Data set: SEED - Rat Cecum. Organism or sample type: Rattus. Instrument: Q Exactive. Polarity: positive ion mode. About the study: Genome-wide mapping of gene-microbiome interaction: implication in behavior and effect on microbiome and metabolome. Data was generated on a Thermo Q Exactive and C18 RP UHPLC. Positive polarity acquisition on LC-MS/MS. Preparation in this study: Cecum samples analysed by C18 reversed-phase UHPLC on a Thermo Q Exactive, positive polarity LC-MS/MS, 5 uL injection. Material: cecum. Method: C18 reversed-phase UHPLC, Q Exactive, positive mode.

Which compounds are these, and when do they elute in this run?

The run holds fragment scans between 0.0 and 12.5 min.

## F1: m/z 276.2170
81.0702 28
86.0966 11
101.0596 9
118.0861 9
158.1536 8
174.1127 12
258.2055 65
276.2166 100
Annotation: Ion C14H30NO4+, likely [M+H]+ of C14H29NO4; structure open. RT = 2.7 min.
Peak assignments: 81.0702 C6H9+; 86.0966 C5H12N+; 101.0596 C5H9O2+; 118.0861 C5H12NO2+; 158.1536 C9H20NO+; 174.1127 C8H16NO3+; 258.2055 C14H28NO3+; 276.2166 C14H30NO4+ precursor

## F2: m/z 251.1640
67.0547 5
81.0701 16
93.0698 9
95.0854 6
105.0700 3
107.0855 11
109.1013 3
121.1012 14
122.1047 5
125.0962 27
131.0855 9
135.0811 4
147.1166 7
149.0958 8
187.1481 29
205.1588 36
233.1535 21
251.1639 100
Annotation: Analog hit: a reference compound | CCC=CC=CC1(C)OC(CC(CO)OC)=CC1=O | [M+H-H2O]+ | delta +2.0157 | +H2. 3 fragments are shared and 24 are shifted. Ion formula C15H23O3+. The scaffold is a hypothesis. RT = 4.4 min.
Peak assignments: 81.0701 C6H9+; 93.0698 C7H9+; 95.0854 C7H11+; 105.0700 C8H9+; 107.0855 C8H11+; 109.1013 C8H13+; 121.1012 C9H13+; 125.0962 C8H13O+; 131.0855 C10H11+; 135.0811 C9H11O+; 147.1166 C11H15+; 149.0958 C10H13O+; 187.1481 C14H19+; 205.1588 C14H21O+; 233.1535 C15H21O2+; 251.1639 C15H23O3+ precursor

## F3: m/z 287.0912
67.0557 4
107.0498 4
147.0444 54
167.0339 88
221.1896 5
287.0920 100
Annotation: Ion formula C16H15O5+; adduct and structure open. RT = 5.0 min.
Peak assignments: 107.0498 C7H7O+; 147.0444 C9H7O2+; 167.0339 C8H7O4+; 287.0920 C16H15O5+ precursor
Candidates for C16H14O5 [M+H]+, with the chance of each: Sakuranetin, COc1cc(O)c2c(c1)OC(c1ccc(O)cc1)CC2=O: 0.11; Helichrysetin, COc1cc(O)cc(O)c1C(=O)C=Cc1ccc(O)cc1: 0.07; not listed: 0.82

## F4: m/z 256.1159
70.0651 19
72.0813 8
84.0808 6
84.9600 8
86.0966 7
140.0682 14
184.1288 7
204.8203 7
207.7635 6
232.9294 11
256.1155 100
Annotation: Ion formula C10H19NNaO5+; adduct and structure open. This ion alone may not settle the call. RT = 0.6 min.
Peak assignments: 70.0651 C4H8N+; 72.0813 C4H10N+; 84.0808 C5H10N+; 86.0966 C5H12N+; 140.0682 C5H11NNaO2+; 256.1155 C10H19NNaO5+ precursor

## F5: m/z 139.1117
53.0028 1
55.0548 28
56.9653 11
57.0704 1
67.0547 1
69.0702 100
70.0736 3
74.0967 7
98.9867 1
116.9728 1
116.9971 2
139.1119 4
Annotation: Ion formula C9H15O+; adduct and structure open. RT = 4.2 min.
Peak assignments: 55.0548 C4H7+; 69.0702 C5H9+; 139.1119 C9H15O+ precursor

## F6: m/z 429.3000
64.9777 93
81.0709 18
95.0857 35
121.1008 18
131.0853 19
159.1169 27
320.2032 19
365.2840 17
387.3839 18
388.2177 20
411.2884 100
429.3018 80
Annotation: Ion formula C27H41O4+; adduct and structure open. RT = 4.0 min.
Peak assignments: 81.0709 C6H9+; 95.0857 C7H11+; 121.1008 C9H13+; 131.0853 C10H11+; 159.1169 C12H15+; 365.2840 C26H37O+; 411.2884 C27H39O3+; 429.3018 C27H41O4+ precursor

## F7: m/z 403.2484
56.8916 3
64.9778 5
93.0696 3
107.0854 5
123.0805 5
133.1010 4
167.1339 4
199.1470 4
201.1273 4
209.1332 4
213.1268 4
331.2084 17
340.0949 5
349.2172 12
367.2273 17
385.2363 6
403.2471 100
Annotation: Ion formula C24H35O5+; adduct and structure open. Likely class: Steroids and steroid derivatives. RT = 3.9 min.
Peak assignments: 93.0696 C7H9+; 107.0854 C8H11+; 123.0805 C8H11O+; 133.1010 C10H13+; 201.1273 C14H17O+; 209.1332 C16H17+; 213.1268 C15H17O+; 349.2172 C24H29O2+; 367.2273 C24H31O3+; 385.2363 C24H33O4+; 403.2471 C24H35O5+ precursor
Candidates for C24H34O5 [M+H]+, with the chance of each: CC(CCC(=O)O)C1CCC2C3CC(=O)C4CC(=O)CCC4(C)C3CC(=O)C12C: 0.13; not listed: 0.87

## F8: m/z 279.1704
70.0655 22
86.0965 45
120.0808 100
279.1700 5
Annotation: Ion formula C15H23N2O3+; adduct and structure open. RT = 2.7 min.
Peak assignments: 70.0655 C4H8N+; 86.0965 C5H12N+; 120.0808 C8H10N+; 279.1700 C15H23N2O3+ precursor
Candidates for C15H22N2O3 [M+H]+, with the chance of each: H-Leu-Phe-OH, CC(C)CC(N)C(=O)NC(Cc1ccccc1)C(=O)O: 0.23; H-Phe-Leu-OH, CC(C)CC(NC(=O)C(N)Cc1ccccc1)C(=O)O: 0.07; H-Ile-Phe, CCC(C)C(N)C(=O)NC(Cc1ccccc1)C(=O)O: 0.06; CC(C)CC(NC(=O)C(C)c1ccc(N)cc1)C(=O)O (in silico): 0.03; CNC(C(=O)NC(Cc1ccccc1)C(=O)O)C(C)C (in silico): 0.03; not listed: 0.58

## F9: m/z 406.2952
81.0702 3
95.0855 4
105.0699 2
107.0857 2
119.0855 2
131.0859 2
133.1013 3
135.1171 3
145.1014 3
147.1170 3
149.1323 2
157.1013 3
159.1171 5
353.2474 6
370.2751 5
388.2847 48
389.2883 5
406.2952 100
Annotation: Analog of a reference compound (COC(=O)CCC(C)C1CCC2C3CC(=O)C4CC(O)CCC4(C)C3CCC12C); mass difference +0.9952, +N -CH. (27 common, 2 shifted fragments) So [M+H]+ of C24H39NO4. Treat the relationship as a lead only. RT = 3.8 min.
Peak assignments: 81.0702 C6H9+; 95.0855 C7H11+; 105.0699 C8H9+; 107.0857 C8H11+; 119.0855 C9H11+; 131.0859 C10H11+; 133.1013 C10H13+; 135.1171 C10H15+; 145.1014 C11H13+; 147.1170 C11H15+; 149.1323 C11H17+; 157.1013 C12H13+; 159.1171 C12H15+; 370.2751 C24H36NO2+; 388.2847 C24H38NO3+; 406.2952 C24H40NO4+ precursor

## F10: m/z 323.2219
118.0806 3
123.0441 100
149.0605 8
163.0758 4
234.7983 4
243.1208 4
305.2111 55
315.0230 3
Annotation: Ion C19H31O4+, likely [M+H]+ of C19H30O4; structure open. RT = 5.7 min.
Peak assignments: 123.0441 C7H7O2+; 149.0605 C9H9O2+; 163.0758 C10H11O2+; 305.2111 C19H29O3+
Candidates for C19H30O4 [M+H]+, with the chance of each: O=C(O)CCCCCCCCCCCCc1cc(O)cc(O)c1 (in silico): 0.17; not listed: 0.83

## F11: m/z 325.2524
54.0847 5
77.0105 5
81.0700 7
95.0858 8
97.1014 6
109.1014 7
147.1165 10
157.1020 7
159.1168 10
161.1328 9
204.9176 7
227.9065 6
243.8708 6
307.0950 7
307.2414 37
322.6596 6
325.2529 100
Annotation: Ion formula C23H33O+; adduct and structure open. RT = 4.9 min.
Peak assignments: 81.0700 C6H9+; 95.0858 C7H11+; 97.1014 C7H13+; 109.1014 C8H13+; 147.1165 C11H15+; 157.1020 C12H13+; 159.1168 C12H15+; 161.1328 C12H17+; 307.2414 C23H31+; 325.2529 C23H33O+ precursor

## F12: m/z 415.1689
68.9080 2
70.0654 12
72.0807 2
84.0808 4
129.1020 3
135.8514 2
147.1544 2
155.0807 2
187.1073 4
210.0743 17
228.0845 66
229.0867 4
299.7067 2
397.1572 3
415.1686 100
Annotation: Ion C16H28N2NaO9+, likely [M+Na]+ of C16H28N2O9; structure open. RT = 0.4 min.
Peak assignments: 70.0654 C4H8N+; 84.0808 C5H10N+; 129.1020 C6H13N2O+; 187.1073 C8H15N2O3+; 210.0743 C8H13NNaO4+; 228.0845 C8H15NNaO5+; 397.1572 C16H26N2NaO8+; 415.1686 C16H28N2NaO9+ precursor
Candidates for C16H28N2O9 [M+Na]+, with the chance of each: alpha-FucpNAc-(1->3)-FucpNAc, CC(=O)NC1C(OC2C(O)C(C)OC(O)C2NC(C)=O)OC(C)C(O)C1O: 0.24; CC(=O)NC1C(C)OC(OC2C(O)C(O)OC(C)C2NC(C)=O)C(O)C1O: 0.07; CC(=O)NC1CC(O)C(CO)OC1OC1C(CO)OCC(NC(C)=O)C1O: 0.03; not listed: 0.66

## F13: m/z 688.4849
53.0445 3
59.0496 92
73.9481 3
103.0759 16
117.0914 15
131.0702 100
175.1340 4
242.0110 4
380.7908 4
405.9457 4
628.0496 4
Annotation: Ion C33H70NO13+, likely [M+NH4]+ of C33H66O13; structure open. RT = 5.6 min.
Peak assignments: 59.0496 C3H7O+; 103.0759 C5H11O2+; 117.0914 C6H13O2+; 131.0702 C6H11O3+
Candidates for C33H66O13 [M+NH4]+, with the chance of each: CC(O)COC(C)COC(C)COC(C)COC(C)COC(C)COC(C)COC(C)COC(C)COC(C)COC(C)C(=O)O (in silico): 0.10; CC(O)COC(C)COC(C)COC(C)COC(C)COC(C)COC(C)COC(C)COC(C)COC(C)COCCC(=O)O: 0.08; not listed: 0.82

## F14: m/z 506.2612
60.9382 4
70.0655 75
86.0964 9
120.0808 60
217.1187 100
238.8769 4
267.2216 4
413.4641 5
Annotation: Ion C24H36N5O7+, likely [M+H]+ of C24H35N5O7; structure open. RT = 2.5 min.
Peak assignments: 70.0655 C4H8N+; 86.0964 C5H12N+; 120.0808 C8H10N+; 217.1187 C9H17N2O4+
Candidates for C24H35N5O7 [M+H]+, with the chance of each: CC(N)C(=O)NC(C)C(=O)NC(Cc1ccccc1)C(=O)N1CCCC1C(=O)NC(C(=O)O)C(C)O (in silico): 0.17; not listed: 0.83

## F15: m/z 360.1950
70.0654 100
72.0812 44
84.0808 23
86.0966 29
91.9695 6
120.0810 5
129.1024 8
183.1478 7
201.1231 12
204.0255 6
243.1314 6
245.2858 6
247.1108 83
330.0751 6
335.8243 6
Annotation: Ion C16H30N3O4S+, likely [M+H]+ of C16H29N3O4S; structure open. RT = 2.4 min.
Peak assignments: 70.0654 C4H8N+; 72.0812 C4H10N+; 84.0808 C5H10N+; 86.0966 C5H12N+; 120.0810 C8H10N+; 129.1024 C6H13N2O+; 201.1231 C9H17N2O3+; 247.1108 C10H19N2O3S+

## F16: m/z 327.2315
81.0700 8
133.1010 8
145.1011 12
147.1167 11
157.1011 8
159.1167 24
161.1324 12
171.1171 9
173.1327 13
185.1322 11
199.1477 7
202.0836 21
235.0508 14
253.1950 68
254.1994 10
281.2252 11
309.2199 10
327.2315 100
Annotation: Ion formula C22H31O2+; adduct and structure open. RT = 4.0 min.
Peak assignments: 81.0700 C6H9+; 133.1010 C10H13+; 145.1011 C11H13+; 147.1167 C11H15+; 157.1011 C12H13+; 159.1167 C12H15+; 161.1324 C12H17+; 171.1171 C13H15+; 173.1327 C13H17+; 185.1322 C14H17+; 199.1477 C15H19+; 253.1950 C19H25+; 327.2315 C22H31O2+ precursor

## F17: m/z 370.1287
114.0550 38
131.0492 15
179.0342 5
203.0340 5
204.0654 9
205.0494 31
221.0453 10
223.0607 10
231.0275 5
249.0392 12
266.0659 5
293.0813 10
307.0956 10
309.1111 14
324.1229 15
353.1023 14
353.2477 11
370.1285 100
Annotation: Ion formula C20H20NO6+; adduct and structure open. RT = 3.8 min.
Peak assignments: 114.0550 C5H8NO2+; 131.0492 C9H7O+; 179.0342 C9H7O4+; 203.0340 C11H7O4+; 204.0654 C11H10NO3+; 205.0494 C11H9O4+; 221.0453 C11H9O5+; 223.0607 C11H11O5+; 249.0392 C12H9O6+; 266.0659 C12H12NO6+; 293.0813 C18H13O4+; 307.0956 C19H15O4+; 309.1111 C19H17O4+; 324.1229 C19H18NO4+; 353.1023 C20H17O6+; 370.1285 C20H20NO6+ precursor

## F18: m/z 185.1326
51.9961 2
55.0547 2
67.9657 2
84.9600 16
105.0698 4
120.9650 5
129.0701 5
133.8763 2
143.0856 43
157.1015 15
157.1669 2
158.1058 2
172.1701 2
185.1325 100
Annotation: Ion formula C14H17+; adduct and structure open. RT = 5.2 min.
Peak assignments: 55.0547 C4H7+; 105.0698 C8H9+; 129.0701 C10H9+; 143.0856 C11H11+; 157.1015 C12H13+; 185.1325 C14H17+ precursor

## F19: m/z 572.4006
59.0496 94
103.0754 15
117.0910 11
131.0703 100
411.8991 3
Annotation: Ion C27H58NO11+, likely [M+NH4]+ of C27H54O11; structure open. RT = 4.9 min.
Peak assignments: 59.0496 C3H7O+; 103.0754 C5H11O2+; 117.0910 C6H13O2+; 131.0703 C6H11O3+
Candidates for C27H54O11 [M+NH4]+, with the chance of each: CC(O)COC(C)COC(C)COC(C)COC(C)COC(C)COC(C)COC(C)COC(C)C(=O)O (in silico): 0.10; CC(O)COC(C)COC(C)COC(C)C(=O)OC(C)COC(C)COC(C)COC(C)COC(C)CO: 0.08; CC(O)COC(C)COC(C)COC(C)COC(C)COC(C)COC(C)COC(C)COCCC(=O)O: 0.07; not listed: 0.75

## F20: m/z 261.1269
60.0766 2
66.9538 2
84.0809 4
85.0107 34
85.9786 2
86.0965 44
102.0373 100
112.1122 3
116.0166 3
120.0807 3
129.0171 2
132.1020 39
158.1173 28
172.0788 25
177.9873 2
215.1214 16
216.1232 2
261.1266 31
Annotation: Ion C11H21N2O3S+, likely [M+H]+ of C11H20N2O3S; structure open. Likely class: Carboxylic acids and derivatives. RT = 2.5 min.
Peak assignments: 85.0107 C4H5S+; 86.0965 C5H12N+; 102.0373 C4H8NS+; 132.1020 C6H14NO2+; 158.1173 C8H16NO2+; 172.0788 C8H14NOS+; 215.1214 C10H19N2OS+; 261.1266 C11H21N2O3S+ precursor

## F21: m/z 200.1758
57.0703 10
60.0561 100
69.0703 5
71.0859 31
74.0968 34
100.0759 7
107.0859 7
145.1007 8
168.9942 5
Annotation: Ion C10H22N3O+, likely [M+H]+ of C10H21N3O; structure open. RT = 3.7 min.
Peak assignments: 57.0703 C4H9+; 69.0703 C5H9+; 71.0859 C5H11+; 74.0968 C4H12N+; 100.0759 C5H10NO+; 107.0859 C8H11+
Candidates for C10H21N3O [M+H]+, with the chance of each: N-(diaminomethylidene)nonanamide, CCCCCCCCC(=O)N=C(N)N (in silico): 0.10; not listed: 0.90

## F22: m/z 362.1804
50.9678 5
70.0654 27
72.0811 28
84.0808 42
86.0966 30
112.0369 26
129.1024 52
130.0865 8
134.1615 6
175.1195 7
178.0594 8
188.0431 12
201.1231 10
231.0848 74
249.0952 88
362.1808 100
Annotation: Ion C15H25N5NaO4+, likely [M+Na]+ of C15H25N5O4; structure open. Likely class: Polypeptides. RT = 0.4 min.
Peak assignments: 70.0654 C4H8N+; 72.0811 C4H10N+; 84.0808 C5H10N+; 86.0966 C5H12N+; 112.0369 C3H7NNaO2+; 129.1024 C6H13N2O+; 130.0865 C6H12NO2+; 175.1195 C6H15N4O2+; 178.0594 C6H9N3NaO2+; 188.0431 C7H7N3NaO2+; 201.1231 C9H17N2O3+; 231.0848 C9H12N4NaO2+; 249.0952 C9H14N4NaO3+; 362.1808 C15H25N5NaO4+ precursor
Candidates for C15H25N5O4 [M+Na]+, with the chance of each: CCC(C)C(NC(=O)C(Cc1cnc[nH]1)NC(=O)C(C)N)C(=O)O: 0.06; CC(C)CC(NC(=O)C(Cc1cnc[nH]1)NC(=O)C(C)N)C(=O)O: 0.04; not listed: 0.90

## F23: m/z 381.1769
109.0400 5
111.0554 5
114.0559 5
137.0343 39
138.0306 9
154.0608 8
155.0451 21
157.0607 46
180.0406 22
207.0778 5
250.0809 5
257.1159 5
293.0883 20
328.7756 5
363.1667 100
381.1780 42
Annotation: Ion C17H25N4O6+, likely [M+H]+ of C17H24N4O6; structure open. RT = 3.7 min.
Peak assignments: 109.0400 C5H5N2O+; 111.0554 C5H7N2O+; 114.0559 C5H8NO2+; 137.0343 C6H5N2O2+; 138.0306 C5H4N3O2+; 154.0608 C6H8N3O2+; 155.0451 C6H7N2O3+; 157.0607 C6H9N2O3+; 180.0406 C7H6N3O3+; 293.0883 C12H13N4O5+; 363.1667 C17H23N4O5+; 381.1780 C17H25N4O6+ precursor

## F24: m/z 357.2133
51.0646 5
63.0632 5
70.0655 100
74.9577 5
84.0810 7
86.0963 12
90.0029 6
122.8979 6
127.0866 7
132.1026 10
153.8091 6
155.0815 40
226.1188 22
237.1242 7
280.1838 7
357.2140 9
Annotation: Ion C16H29N4O5+, likely [M+H]+ of C16H28N4O5; structure open. RT = 3.0 min.
Peak assignments: 70.0655 C4H8N+; 84.0810 C5H10N+; 86.0963 C5H12N+; 127.0866 C6H11N2O+; 132.1026 C6H14NO2+; 155.0815 C7H11N2O2+; 226.1188 C10H16N3O3+; 237.1242 C12H17N2O3+; 357.2140 C16H29N4O5+ precursor
Candidates for C16H28N4O5 [M+H]+, with the chance of each: CC(C)CC(NC(=O)C(C)NC(=O)CNC(=O)C1CCCN1)C(=O)O (in silico): 0.12; CCC(C)C(NC(=O)C(C)NC(=O)CNC(=O)C1CCCN1)C(=O)O (in silico): 0.06; not listed: 0.82

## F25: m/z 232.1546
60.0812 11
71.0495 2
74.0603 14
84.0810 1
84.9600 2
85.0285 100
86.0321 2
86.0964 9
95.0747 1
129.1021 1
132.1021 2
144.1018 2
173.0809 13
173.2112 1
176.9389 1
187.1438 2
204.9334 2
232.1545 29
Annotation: Lipid CAR 4:0 (C11H21NO4, [M+H]+), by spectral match. RT = 0.6 min.
Peak assignments: 60.0812 C3H10N+; 71.0495 C4H7O+; 85.0285 C4H5O2+; 144.1018 C7H14NO2+; 173.0809 C8H13O4+; 232.1545 C11H22NO4+ precursor

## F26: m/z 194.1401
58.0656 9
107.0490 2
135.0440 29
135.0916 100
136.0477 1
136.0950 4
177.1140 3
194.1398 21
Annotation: Ion C9H16N5+, likely [M+H]+ of C9H15N5; structure open. RT = 0.6 min.
Peak assignments: 58.0656 C3H8N+; 135.0916 C8H11N2+; 194.1398 C9H16N5+ precursor

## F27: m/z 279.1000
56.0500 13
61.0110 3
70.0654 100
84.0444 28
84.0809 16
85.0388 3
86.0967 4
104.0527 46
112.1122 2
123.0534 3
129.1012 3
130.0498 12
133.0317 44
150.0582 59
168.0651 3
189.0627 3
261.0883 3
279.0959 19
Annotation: gamma-Glutamylmethionine, CSCCC(NC(=O)CCC(N)C(=O)O)C(=O)O; C10H18N2O5S, [M+H]+. No standard was run. RT = 0.5 min.
Peak assignments: 56.0500 C3H6N+; 70.0654 C4H8N+; 84.0444 C4H6NO+; 84.0809 C5H10N+; 86.0967 C5H12N+; 104.0527 C4H10NS+; 130.0498 C5H8NO3+ (*C(=O)CCC(N)C(=O)O); 133.0317 C5H9O2S+ (*C(CCSC)C(=O)O); 150.0582 C5H12NO2S+ (*NC(CCSC)C(=O)O)
Candidates for C10H18N2O5S [M+H]+, with the chance of each: gamma-Glutamylmethionine, CSCCC(NC(=O)CCC(N)C(=O)O)C(=O)O: 0.95; not listed: 0.05

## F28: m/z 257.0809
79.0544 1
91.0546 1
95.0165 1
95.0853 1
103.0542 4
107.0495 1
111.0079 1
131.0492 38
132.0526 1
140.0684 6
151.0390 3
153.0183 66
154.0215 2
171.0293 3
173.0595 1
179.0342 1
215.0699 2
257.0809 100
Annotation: C15H12O4, seen as [M+H]+. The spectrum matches Pinocembrin, O=C1CC(c2ccccc2)Oc2cc(O)cc(O)c21 (MSI level 2). RT = 5.0 min.
Peak assignments: 103.0542 C8H7+; 107.0495 C7H7O+; 131.0492 C9H7O+; 151.0390 C8H7O3+; 153.0183 C7H5O4+; 173.0595 C11H9O2+; 179.0342 C9H7O4+ (*C1CC(=O)c2c(O)cc(O)cc2O1); 215.0699 C13H11O3+; 257.0809 C15H13O4+ precursor

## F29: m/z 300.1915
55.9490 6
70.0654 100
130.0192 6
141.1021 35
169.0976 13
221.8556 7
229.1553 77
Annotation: Ion C14H26N3O4+, likely [M+H]+ of C14H25N3O4; structure open. RT = 1.3 min.
Peak assignments: 70.0654 C4H8N+; 141.1021 C7H13N2O+; 169.0976 C8H13N2O2+; 229.1553 C11H21N2O3+
Candidates for C14H25N3O4 [M+H]+, with the chance of each: Ala-Pro-Ile, CCC(C)C(NC(=O)C1CCCN1C(=O)C(C)N)C(=O)O: 0.48; Ala-Pro-Leu, CC(C)CC(NC(=O)C1CCCN1C(=O)C(C)N)C(=O)O: 0.12; not listed: 0.40
